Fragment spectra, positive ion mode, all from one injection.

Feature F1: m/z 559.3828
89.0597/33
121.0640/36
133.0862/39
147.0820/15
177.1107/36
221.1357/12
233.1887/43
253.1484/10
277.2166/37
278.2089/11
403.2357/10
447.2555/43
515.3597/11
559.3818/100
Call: Main product ions: 515.3597 C28H51O8+, 447.2555 C22H39O9+, 277.2166 C18H29O2+, 221.1357 C10H21O5+, 133.0862 C6H13O3+, 89.0597 C4H9O2+. C30H55O9+; most likely C30H54O9 as [M+H]+. No structure assigned. tR 7.7 min.
Candidates for C30H54O9 [M+H]+, with the chance of each: Anapoe-X-114, CC(C)(C)CC(C)(C)c1ccc(OCCOCCOCCOCCOCCOCCOCCOCCO)cc1: 46%; not listed: 54%

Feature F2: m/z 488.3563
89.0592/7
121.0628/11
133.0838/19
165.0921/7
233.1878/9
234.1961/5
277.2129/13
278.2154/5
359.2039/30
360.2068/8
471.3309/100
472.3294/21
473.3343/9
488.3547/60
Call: Fragments: 472.3294 C25H46NO7+, 471.3309 C26H47O7+, 359.2039 C18H31O7+. Ion formula C26H50NO7+; adduct and structure open. Class: Benzene and substituted derivatives. tR 8.1 min.

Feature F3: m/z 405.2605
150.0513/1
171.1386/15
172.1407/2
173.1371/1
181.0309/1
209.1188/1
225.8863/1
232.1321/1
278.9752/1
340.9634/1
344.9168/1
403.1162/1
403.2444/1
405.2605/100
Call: Ion formula C22H38NaO5+; adduct and structure open. This ion alone may not settle the call. tR 9.8 min.

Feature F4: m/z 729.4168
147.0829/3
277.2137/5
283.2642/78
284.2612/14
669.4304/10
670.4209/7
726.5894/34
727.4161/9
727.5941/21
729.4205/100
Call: C36H66KO12+; most likely C36H66O12 as [M+K]+. No structure assigned. This ion alone may not settle the call. tR 13.7 min.

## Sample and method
Acquired on: maXis 4G
Run type: blank
Study: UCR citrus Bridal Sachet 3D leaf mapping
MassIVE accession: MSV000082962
